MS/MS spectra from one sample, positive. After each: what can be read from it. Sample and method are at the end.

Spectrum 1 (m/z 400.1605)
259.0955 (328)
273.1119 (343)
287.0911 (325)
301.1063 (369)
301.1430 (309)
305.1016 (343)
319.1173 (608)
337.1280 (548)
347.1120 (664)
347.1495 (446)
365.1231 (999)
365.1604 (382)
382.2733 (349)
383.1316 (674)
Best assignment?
Ion C18H26NO9+, likely [M+NH4]+ of C18H22O9; structure open. Estimated probability 0.97. Retention 250 s.
Fragment ions: 259.0955: C15H15O4+ | 273.1119: C16H17O4+ | 287.0911: C16H15O5+ | 301.1063: C17H17O5+ | 305.1016: C16H17O6+ | 319.1173: C17H19O6+ | 337.1280: C17H21O7+ | 347.1120: C18H19O7+ | 365.1231: C18H21O8+ | 383.1316: C18H23O9+

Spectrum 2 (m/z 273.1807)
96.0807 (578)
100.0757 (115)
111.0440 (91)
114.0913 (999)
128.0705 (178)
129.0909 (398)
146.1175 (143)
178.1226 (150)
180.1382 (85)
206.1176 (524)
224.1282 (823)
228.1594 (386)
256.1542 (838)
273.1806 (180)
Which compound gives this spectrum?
Ion C13H25N2O4+, likely [M+H]+ of C13H24N2O4; structure open. Likely class: Fatty Acyls. Estimated probability 0.97. Retention 252 s.
Chance of each structure for C13H24N2O4 [M+H]+: COC(=O)CCCCCNC(=O)CCCCC(N)=O (in silico): 0.19 | none of these: 0.81
Fragment ions: 96.0807: C6H10N+ | 100.0757: C5H10NO+ | 111.0440: C6H7O2+ | 114.0913: C6H12NO+ | 128.0705: C6H10NO2+ | 129.0909: C7H13O2+ | 146.1175: C7H16NO2+ | 178.1226: C11H16NO+ | 180.1382: C11H18NO+ | 206.1176: C12H16NO2+ | 224.1282: C12H18NO3+ | 228.1594: C12H22NO3+ | 256.1542: C13H22NO4+ | 273.1806: precursor

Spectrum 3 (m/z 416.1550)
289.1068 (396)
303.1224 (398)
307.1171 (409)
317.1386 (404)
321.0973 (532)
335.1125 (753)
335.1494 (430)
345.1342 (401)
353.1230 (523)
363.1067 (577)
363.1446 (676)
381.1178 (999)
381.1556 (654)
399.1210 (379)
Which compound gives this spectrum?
Ion C18H26NO10+, likely [M+NH4]+ of C18H22O10; structure open. Estimated probability 0.95. Retention 252 s.
Fragment ions: 289.1068: C16H17O5+ | 303.1224: C17H19O5+ | 307.1171: C16H19O6+ | 321.0973: C16H17O7+ | 335.1125: C17H19O7+ | 353.1230: C17H21O8+ | 363.1067: C18H19O8+ | 381.1178: C18H21O9+

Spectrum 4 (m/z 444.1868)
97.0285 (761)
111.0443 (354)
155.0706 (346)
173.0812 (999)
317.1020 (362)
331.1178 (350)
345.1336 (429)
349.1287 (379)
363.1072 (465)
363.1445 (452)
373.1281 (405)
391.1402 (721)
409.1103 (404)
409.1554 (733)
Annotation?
The ion is C20H30NO10+. Estimated probability 0.99. Retention 253 s.
Fragment ions: 97.0285: C5H5O2+ | 111.0443: C6H7O2+ | 155.0706: C8H11O3+ | 173.0812: C8H13O4+ | 317.1020: C17H17O6+ | 331.1178: C18H19O6+ | 345.1336: C19H21O6+ | 349.1287: C18H21O7+ | 363.1072: C18H19O8+ | 363.1445: C19H23O7+ | 373.1281: C20H21O7+ | 391.1402: C20H23O8+

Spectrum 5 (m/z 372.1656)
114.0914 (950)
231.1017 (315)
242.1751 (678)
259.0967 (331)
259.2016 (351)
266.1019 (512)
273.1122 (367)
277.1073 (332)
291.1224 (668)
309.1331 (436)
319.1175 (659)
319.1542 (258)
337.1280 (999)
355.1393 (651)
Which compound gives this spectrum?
The ion is C17H26NO8+. Estimated probability 1.00. Retention 254 s.
Fragment ions: 231.1017: C14H15O3+ | 242.1751: C13H24NO3+ | 259.0967: C15H15O4+ | 266.1019: C13H16NO5+ | 273.1122: C16H17O4+ | 277.1073: C15H17O5+ | 291.1224: C16H19O5+ | 309.1331: C16H21O6+ | 319.1175: C17H19O6+ | 337.1280: C17H21O7+ | 355.1393: C17H23O8+

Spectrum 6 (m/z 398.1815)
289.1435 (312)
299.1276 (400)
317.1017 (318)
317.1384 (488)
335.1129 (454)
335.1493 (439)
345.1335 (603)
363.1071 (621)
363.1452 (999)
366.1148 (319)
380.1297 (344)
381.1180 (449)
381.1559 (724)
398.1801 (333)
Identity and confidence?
The ion is C19H28NO8+. Estimated probability 1.00. Retention 254 s.
Fragment ions: 289.1435: C17H21O4+ | 299.1276: C18H19O4+ | 317.1017: C17H17O6+ | 317.1384: C18H21O5+ | 335.1129: C17H19O7+ | 335.1493: C18H23O6+ | 345.1335: C19H21O6+ | 363.1452: C19H23O7+ | 381.1559: C19H25O8+ | 398.1801: precursor

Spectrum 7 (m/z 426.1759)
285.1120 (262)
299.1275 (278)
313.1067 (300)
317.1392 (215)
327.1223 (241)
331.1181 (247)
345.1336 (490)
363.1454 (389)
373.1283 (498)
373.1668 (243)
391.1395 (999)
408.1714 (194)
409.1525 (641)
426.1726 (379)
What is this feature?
Ion C20H28NO9+, likely [M+NH4]+ of C20H24O9; structure open. Estimated probability 0.94. Retention 254 s.
Fragment ions: 285.1120: C17H17O4+ | 299.1275: C18H19O4+ | 313.1067: C18H17O5+ | 317.1392: C18H21O5+ | 327.1223: C19H19O5+ | 331.1181: C18H19O6+ | 345.1336: C19H21O6+ | 363.1454: C19H23O7+ | 373.1283: C20H21O7+ | 391.1395: C20H23O8+ | 426.1726: precursor

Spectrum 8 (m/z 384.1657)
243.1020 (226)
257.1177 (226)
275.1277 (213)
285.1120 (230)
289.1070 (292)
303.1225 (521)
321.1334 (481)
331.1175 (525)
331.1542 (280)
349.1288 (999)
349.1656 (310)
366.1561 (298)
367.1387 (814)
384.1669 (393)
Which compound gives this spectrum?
The ion is C18H26NO8+. Estimated probability 1.00. Retention 255 s.
Fragment ions: 243.1020: C15H15O3+ | 257.1177: C16H17O3+ | 275.1277: C16H19O4+ | 285.1120: C17H17O4+ | 289.1070: C16H17O5+ | 303.1225: C17H19O5+ | 321.1334: C17H21O6+ | 331.1175: C18H19O6+ | 349.1288: C18H21O7+ | 366.1561: C18H24NO7+ | 367.1387: C18H23O8+ | 384.1669: precursor

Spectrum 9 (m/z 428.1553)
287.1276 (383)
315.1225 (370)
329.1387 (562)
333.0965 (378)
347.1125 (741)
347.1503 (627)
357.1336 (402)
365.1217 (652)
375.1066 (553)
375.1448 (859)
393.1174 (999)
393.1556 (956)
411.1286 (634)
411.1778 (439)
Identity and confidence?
Ion C19H26NO10+, likely [M+NH4]+ of C19H22O10; structure open. Estimated probability 0.95. Retention 255 s.
Fragment ions: 287.1276: C17H19O4+ | 315.1225: C18H19O5+ | 333.0965: C17H17O7+ | 347.1125: C18H19O7+ | 365.1217: C18H21O8+ | 375.1066: C19H19O8+ | 393.1174: C19H21O9+ | 411.1286: C19H23O10+

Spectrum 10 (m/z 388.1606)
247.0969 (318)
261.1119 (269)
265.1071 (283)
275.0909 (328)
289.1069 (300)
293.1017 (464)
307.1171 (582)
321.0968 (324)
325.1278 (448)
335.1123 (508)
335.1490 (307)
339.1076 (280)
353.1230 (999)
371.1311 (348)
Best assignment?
Ion C17H26NO9+, likely [M+NH4]+ of C17H22O9; structure open. Likely class: Prenol lipids. Estimated probability 0.98. Retention 255 s.
Fragment ions: 247.0969: C14H15O4+ | 261.1119: C15H17O4+ | 265.1071: C14H17O5+ | 275.0909: C15H15O5+ | 289.1069: C16H17O5+ | 293.1017: C15H17O6+ | 307.1171: C16H19O6+ | 321.0968: C16H17O7+ | 325.1278: C16H21O7+ | 335.1123: C17H19O7+ | 339.1076: C16H19O8+ | 353.1230: C17H21O8+

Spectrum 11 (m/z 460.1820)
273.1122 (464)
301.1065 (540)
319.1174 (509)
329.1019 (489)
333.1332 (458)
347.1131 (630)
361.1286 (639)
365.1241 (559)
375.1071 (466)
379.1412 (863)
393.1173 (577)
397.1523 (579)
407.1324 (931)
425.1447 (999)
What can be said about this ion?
Ion C20H30NO11+, likely [M+NH4]+ of C20H26O11; structure open. Estimated probability 0.92. Retention 256 s.
Fragment ions: 301.1065: C17H17O5+ | 319.1174: C17H19O6+ | 329.1019: C18H17O6+ | 333.1332: C18H21O6+ | 347.1131: C18H19O7+ | 361.1286: C19H21O7+ | 365.1241: C18H21O8+ | 375.1071: C19H19O8+ | 393.1173: C19H21O9+ | 407.1324: C20H23O9+ | 425.1447: C20H25O10+

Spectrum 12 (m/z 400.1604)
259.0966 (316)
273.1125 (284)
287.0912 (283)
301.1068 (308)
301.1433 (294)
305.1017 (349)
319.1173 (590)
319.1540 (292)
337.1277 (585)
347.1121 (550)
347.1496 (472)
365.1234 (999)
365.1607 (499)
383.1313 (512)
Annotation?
Ion C18H26NO9+, likely [M+NH4]+ of C18H22O9; structure open. Estimated probability 0.99. Retention 256 s.
Fragment ions: 259.0966: C15H15O4+ | 273.1125: C16H17O4+ | 287.0912: C16H15O5+ | 301.1068: C17H17O5+ | 305.1017: C16H17O6+ | 319.1173: C17H19O6+ | 337.1277: C17H21O7+ | 347.1121: C18H19O7+ | 365.1234: C18H21O8+ | 383.1313: C18H23O9+

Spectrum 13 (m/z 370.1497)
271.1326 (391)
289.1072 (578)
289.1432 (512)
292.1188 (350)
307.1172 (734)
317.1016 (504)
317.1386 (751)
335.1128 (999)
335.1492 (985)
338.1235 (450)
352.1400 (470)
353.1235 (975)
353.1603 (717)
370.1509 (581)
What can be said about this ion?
The ion is C17H24NO8+. Estimated probability 0.99. Retention 256 s.
Fragment ions: 289.1072: C16H17O5+ | 292.1188: C15H18NO5+ | 307.1172: C16H19O6+ | 317.1016: C17H17O6+ | 335.1128: C17H19O7+ | 338.1235: C16H20NO7+ | 352.1400: C17H22NO7+ | 353.1235: C17H21O8+ | 370.1509: precursor

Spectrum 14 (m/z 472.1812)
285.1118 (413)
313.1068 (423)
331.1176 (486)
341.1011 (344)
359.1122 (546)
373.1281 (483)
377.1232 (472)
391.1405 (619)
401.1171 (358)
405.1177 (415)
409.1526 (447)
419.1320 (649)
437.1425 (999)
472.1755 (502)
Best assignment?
Unassigned. Retention 257 s.

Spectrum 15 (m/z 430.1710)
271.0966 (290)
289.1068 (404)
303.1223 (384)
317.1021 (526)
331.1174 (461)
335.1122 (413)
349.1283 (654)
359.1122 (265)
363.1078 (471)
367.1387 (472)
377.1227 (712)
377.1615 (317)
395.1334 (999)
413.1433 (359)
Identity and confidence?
Ion C19H28NO10+, likely [M+NH4]+ of C19H24O10; structure open. Estimated probability 0.98. Retention 258 s.
Fragment ions: 271.0966: C16H15O4+ | 289.1068: C16H17O5+ | 303.1223: C17H19O5+ | 317.1021: C17H17O6+ | 331.1174: C18H19O6+ | 335.1122: C17H19O7+ | 349.1283: C18H21O7+ | 359.1122: C19H19O7+ | 363.1078: C18H19O8+ | 367.1387: C18H23O8+ | 377.1227: C19H21O8+ | 395.1334: C19H23O9+ | 413.1433: C19H25O10+

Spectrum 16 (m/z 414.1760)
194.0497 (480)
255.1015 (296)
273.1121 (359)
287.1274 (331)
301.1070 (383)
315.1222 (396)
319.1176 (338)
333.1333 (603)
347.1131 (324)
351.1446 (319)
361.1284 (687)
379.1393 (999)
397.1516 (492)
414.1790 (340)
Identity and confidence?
Ion C19H28NO9+, likely [M+NH4]+ of C19H24O9; structure open. Estimated probability 0.95. Retention 259 s.
Fragment ions: 255.1015: C16H15O3+ | 273.1121: C16H17O4+ | 287.1274: C17H19O4+ | 301.1070: C17H17O5+ | 315.1222: C18H19O5+ | 319.1176: C17H19O6+ | 333.1333: C18H21O6+ | 347.1131: C18H19O7+ | 351.1446: C18H23O7+ | 361.1284: C19H21O7+ | 379.1393: C19H23O8+ | 414.1790: precursor

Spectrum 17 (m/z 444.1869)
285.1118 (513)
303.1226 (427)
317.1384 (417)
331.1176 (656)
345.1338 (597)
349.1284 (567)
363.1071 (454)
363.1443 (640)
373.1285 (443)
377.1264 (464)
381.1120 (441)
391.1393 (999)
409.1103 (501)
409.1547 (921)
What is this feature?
The ion is C20H30NO10+. Estimated probability 0.97. Retention 259 s.
Fragment ions: 285.1118: C17H17O4+ | 303.1226: C17H19O5+ | 317.1384: C18H21O5+ | 331.1176: C18H19O6+ | 345.1338: C19H21O6+ | 349.1284: C18H21O7+ | 363.1071: C18H19O8+ | 363.1443: C19H23O7+ | 373.1285: C20H21O7+ | 391.1393: C20H23O8+

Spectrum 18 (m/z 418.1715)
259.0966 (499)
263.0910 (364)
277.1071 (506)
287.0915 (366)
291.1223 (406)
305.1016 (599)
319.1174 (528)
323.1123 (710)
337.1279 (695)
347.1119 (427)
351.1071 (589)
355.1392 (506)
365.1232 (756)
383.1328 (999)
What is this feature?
Ion C18H28NO10+, likely [M+NH4]+ of C18H24O10; structure open. Estimated probability 0.95. Retention 259 s.
Fragment ions: 259.0966: C15H15O4+ | 277.1071: C15H17O5+ | 287.0915: C16H15O5+ | 291.1223: C16H19O5+ | 305.1016: C16H17O6+ | 319.1174: C17H19O6+ | 323.1123: C16H19O7+ | 337.1279: C17H21O7+ | 347.1119: C18H19O7+ | 351.1071: C17H19O8+ | 355.1392: C17H23O8+ | 365.1232: C18H21O8+ | 383.1328: C18H23O9+

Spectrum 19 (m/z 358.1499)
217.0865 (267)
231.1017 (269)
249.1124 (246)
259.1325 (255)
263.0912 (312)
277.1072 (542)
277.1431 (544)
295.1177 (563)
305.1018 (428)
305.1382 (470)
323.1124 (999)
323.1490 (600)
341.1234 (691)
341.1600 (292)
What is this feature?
The ion is C16H24NO8+. Estimated probability 1.00. Retention 259 s.
Fragment ions: 217.0865: C13H13O3+ | 231.1017: C14H15O3+ | 249.1124: C14H17O4+ | 263.0912: C14H15O5+ | 277.1072: C15H17O5+ | 295.1177: C15H19O6+ | 305.1018: C16H17O6+ | 323.1124: C16H19O7+ | 341.1234: C16H21O8+

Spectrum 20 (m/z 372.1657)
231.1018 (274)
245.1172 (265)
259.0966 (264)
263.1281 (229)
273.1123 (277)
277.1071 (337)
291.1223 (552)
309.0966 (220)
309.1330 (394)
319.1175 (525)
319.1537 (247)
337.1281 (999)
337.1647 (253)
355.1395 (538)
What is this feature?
Ion C17H26NO8+, likely [M+NH4]+ of C17H22O8; structure open. Estimated probability 0.98. Retention 260 s.
Fragment ions: 231.1018: C14H15O3+ | 245.1172: C15H17O3+ | 259.0966: C15H15O4+ | 263.1281: C15H19O4+ | 273.1123: C16H17O4+ | 277.1071: C15H17O5+ | 291.1223: C16H19O5+ | 309.0966: C15H17O7+ | 309.1330: C16H21O6+ | 319.1175: C17H19O6+ | 337.1281: C17H21O7+ | 355.1395: C17H23O8+

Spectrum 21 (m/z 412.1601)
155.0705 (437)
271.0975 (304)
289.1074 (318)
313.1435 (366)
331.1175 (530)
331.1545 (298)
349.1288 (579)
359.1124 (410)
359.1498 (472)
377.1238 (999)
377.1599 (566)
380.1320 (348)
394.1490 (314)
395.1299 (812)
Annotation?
The ion is C19H26NO9+. Estimated probability 0.94. Retention 260 s.
Fragment ions: 155.0705: C8H11O3+ | 271.0975: C16H15O4+ | 289.1074: C16H17O5+ | 331.1175: C18H19O6+ | 349.1288: C18H21O7+ | 359.1124: C19H19O7+ | 377.1238: C19H21O8+ | 380.1320: C18H22NO8+ | 394.1490: C19H24NO8+

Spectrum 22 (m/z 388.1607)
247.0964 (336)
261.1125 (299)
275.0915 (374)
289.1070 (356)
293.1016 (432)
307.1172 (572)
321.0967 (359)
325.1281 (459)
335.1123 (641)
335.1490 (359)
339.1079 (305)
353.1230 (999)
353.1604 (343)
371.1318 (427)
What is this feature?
Ion C17H26NO9+, likely [M+NH4]+ of C17H22O9; structure open. Likely class: Prenol lipids. Estimated probability 0.96. Retention 261 s.
Fragment ions: 247.0964: C14H15O4+ | 261.1125: C15H17O4+ | 275.0915: C15H15O5+ | 289.1070: C16H17O5+ | 293.1016: C15H17O6+ | 307.1172: C16H19O6+ | 321.0967: C16H17O7+ | 325.1281: C16H21O7+ | 335.1123: C17H19O7+ | 339.1079: C16H19O8+ | 353.1230: C17H21O8+ | 371.1318: C17H23O9+

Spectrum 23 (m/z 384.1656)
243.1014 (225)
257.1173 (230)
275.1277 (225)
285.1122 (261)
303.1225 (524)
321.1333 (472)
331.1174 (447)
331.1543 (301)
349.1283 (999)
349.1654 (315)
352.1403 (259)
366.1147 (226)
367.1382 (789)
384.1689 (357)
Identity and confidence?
The ion is C18H26NO8+. Estimated probability 1.00. Retention 261 s.
Fragment ions: 243.1014: C15H15O3+ | 257.1173: C16H17O3+ | 275.1277: C16H19O4+ | 285.1122: C17H17O4+ | 303.1225: C17H19O5+ | 321.1333: C17H21O6+ | 331.1174: C18H19O6+ | 349.1283: C18H21O7+ | 352.1403: C17H22NO7+ | 367.1382: C18H23O8+ | 384.1689: precursor

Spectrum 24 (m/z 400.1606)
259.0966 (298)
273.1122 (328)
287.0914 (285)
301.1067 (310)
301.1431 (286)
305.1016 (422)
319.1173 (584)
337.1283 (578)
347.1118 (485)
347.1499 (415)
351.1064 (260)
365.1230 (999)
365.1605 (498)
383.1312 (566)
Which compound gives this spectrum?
Ion C18H26NO9+, likely [M+NH4]+ of C18H22O9; structure open. Estimated probability 0.98. Retention 262 s.
Fragment ions: 259.0966: C15H15O4+ | 273.1122: C16H17O4+ | 287.0914: C16H15O5+ | 301.1067: C17H17O5+ | 305.1016: C16H17O6+ | 319.1173: C17H19O6+ | 337.1283: C17H21O7+ | 347.1118: C18H19O7+ | 351.1064: C17H19O8+ | 365.1230: C18H21O8+

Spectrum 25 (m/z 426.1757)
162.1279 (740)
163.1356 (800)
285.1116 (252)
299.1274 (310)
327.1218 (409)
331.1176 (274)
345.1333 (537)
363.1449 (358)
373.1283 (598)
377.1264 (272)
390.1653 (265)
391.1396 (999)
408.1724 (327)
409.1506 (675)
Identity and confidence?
The ion is C20H28NO9+. Estimated probability 0.99. Retention 262 s.
Fragment ions: 162.1279: C11H16N+ | 163.1356: C11H17N+• | 285.1116: C17H17O4+ | 299.1274: C18H19O4+ | 327.1218: C19H19O5+ | 331.1176: C18H19O6+ | 345.1333: C19H21O6+ | 363.1449: C19H23O7+ | 373.1283: C20H21O7+ | 391.1396: C20H23O8+ | 409.1506: C20H25O9+

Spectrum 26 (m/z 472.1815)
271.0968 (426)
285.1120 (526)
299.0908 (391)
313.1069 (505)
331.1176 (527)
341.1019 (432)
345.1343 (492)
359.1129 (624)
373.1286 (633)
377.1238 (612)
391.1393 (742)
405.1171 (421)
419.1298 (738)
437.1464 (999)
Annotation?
Ion C21H30NO11+, likely [M+NH4]+ of C21H26O11; structure open. Estimated probability 0.96. Retention 263 s.
Fragment ions: 313.1069: C18H17O5+ | 331.1176: C18H19O6+ | 341.1019: C19H17O6+ | 345.1343: C19H21O6+ | 359.1129: C19H19O7+ | 373.1286: C20H21O7+ | 377.1238: C19H21O8+ | 391.1393: C20H23O8+ | 405.1171: C20H21O9+ | 437.1464: C21H25O10+

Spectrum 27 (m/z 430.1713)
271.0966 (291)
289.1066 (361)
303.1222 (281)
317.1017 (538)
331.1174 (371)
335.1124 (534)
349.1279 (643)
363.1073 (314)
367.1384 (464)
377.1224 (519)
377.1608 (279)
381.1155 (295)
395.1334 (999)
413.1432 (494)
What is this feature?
Ion C19H28NO10+, likely [M+NH4]+ of C19H24O10; structure open. Estimated probability 0.98. Retention 265 s.
Fragment ions: 271.0966: C16H15O4+ | 289.1066: C16H17O5+ | 303.1222: C17H19O5+ | 317.1017: C17H17O6+ | 331.1174: C18H19O6+ | 335.1124: C17H19O7+ | 349.1279: C18H21O7+ | 363.1073: C18H19O8+ | 367.1384: C18H23O8+ | 377.1224: C19H21O8+ | 395.1334: C19H23O9+ | 413.1432: C19H25O10+

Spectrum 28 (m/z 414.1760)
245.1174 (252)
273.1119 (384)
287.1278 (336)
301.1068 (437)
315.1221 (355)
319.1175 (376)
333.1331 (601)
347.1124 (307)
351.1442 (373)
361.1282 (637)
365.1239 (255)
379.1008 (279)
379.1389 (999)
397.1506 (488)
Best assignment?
Ion C19H28NO9+, likely [M+NH4]+ of C19H24O9; structure open. Estimated probability 0.96. Retention 265 s.
Fragment ions: 245.1174: C15H17O3+ | 273.1119: C16H17O4+ | 287.1278: C17H19O4+ | 301.1068: C17H17O5+ | 315.1221: C18H19O5+ | 319.1175: C17H19O6+ | 333.1331: C18H21O6+ | 347.1124: C18H19O7+ | 351.1442: C18H23O7+ | 361.1282: C19H21O7+ | 365.1239: C18H21O8+ | 379.1389: C19H23O8+ | 397.1506: C19H25O9+

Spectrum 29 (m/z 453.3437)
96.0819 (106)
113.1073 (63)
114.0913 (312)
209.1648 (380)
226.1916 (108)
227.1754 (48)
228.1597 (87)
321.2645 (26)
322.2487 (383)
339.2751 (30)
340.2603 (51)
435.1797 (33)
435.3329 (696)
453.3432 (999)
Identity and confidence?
The ion is C24H45N4O4+. Likely class: Lactams. Estimated probability 0.99. Retention 265 s.
Fragment ions: 113.1073: C6H13N2+ | 114.0913: C6H12NO+ | 209.1648: C12H21N2O+ | 226.1916: C12H24N3O+ | 227.1754: C12H23N2O2+ | 228.1597: C12H22NO3+ | 322.2487: C18H32N3O2+ | 339.2751: C18H35N4O2+ | 340.2603: C18H34N3O3+ | 435.3329: C24H43N4O3+ | 453.3432: precursor

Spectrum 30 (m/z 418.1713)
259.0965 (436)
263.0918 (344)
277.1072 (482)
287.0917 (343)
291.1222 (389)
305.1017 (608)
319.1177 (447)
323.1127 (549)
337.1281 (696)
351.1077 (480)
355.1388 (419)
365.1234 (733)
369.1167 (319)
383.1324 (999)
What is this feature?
Ion C18H28NO10+, likely [M+NH4]+ of C18H24O10; structure open. Estimated probability 0.94. Retention 266 s.
Fragment ions: 259.0965: C15H15O4+ | 277.1072: C15H17O5+ | 287.0917: C16H15O5+ | 291.1222: C16H19O5+ | 305.1017: C16H17O6+ | 319.1177: C17H19O6+ | 323.1127: C16H19O7+ | 337.1281: C17H21O7+ | 351.1077: C17H19O8+ | 355.1388: C17H23O8+ | 365.1234: C18H21O8+ | 369.1167: C17H21O9+ | 383.1324: C18H23O9+

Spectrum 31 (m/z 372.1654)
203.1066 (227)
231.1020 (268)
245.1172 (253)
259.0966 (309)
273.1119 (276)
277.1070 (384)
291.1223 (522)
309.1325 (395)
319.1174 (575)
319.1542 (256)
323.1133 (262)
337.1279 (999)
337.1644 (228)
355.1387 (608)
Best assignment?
Ion C17H26NO8+, likely [M+NH4]+ of C17H22O8; structure open. Estimated probability 0.98. Retention 267 s.
Fragment ions: 203.1066: C13H15O2+ | 231.1020: C14H15O3+ | 245.1172: C15H17O3+ | 259.0966: C15H15O4+ | 273.1119: C16H17O4+ | 277.1070: C15H17O5+ | 291.1223: C16H19O5+ | 309.1325: C16H21O6+ | 319.1174: C17H19O6+ | 323.1133: C16H19O7+ | 337.1279: C17H21O7+ | 355.1387: C17H23O8+

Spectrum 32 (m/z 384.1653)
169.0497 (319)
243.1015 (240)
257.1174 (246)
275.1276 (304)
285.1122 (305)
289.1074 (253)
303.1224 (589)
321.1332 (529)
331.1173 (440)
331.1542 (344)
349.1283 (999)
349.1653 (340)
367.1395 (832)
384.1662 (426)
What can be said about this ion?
The ion is C18H26NO8+. Estimated probability 1.00. Retention 267 s.
Fragment ions: 169.0497: C8H9O4+ | 243.1015: C15H15O3+ | 257.1174: C16H17O3+ | 275.1276: C16H19O4+ | 285.1122: C17H17O4+ | 289.1074: C16H17O5+ | 303.1224: C17H19O5+ | 321.1332: C17H21O6+ | 331.1173: C18H19O6+ | 349.1283: C18H21O7+ | 367.1395: C18H23O8+ | 384.1662: precursor

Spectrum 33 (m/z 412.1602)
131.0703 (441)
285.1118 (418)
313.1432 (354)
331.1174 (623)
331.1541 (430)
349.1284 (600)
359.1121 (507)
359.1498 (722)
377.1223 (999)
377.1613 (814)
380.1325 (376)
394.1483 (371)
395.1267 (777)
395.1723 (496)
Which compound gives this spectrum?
The ion is C19H26NO9+. Estimated probability 0.94. Retention 267 s.
Fragment ions: 131.0703: C6H11O3+ | 285.1118: C17H17O4+ | 331.1174: C18H19O6+ | 349.1284: C18H21O7+ | 359.1121: C19H19O7+ | 377.1223: C19H21O8+ | 380.1325: C18H22NO8+ | 394.1483: C19H24NO8+

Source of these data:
Source given for the study: environmental samples
Acquired on: Q Exactive
Run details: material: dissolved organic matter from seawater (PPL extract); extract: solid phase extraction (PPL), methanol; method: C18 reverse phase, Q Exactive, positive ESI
Study: Lab ETNP 2017 and 2018
Accession: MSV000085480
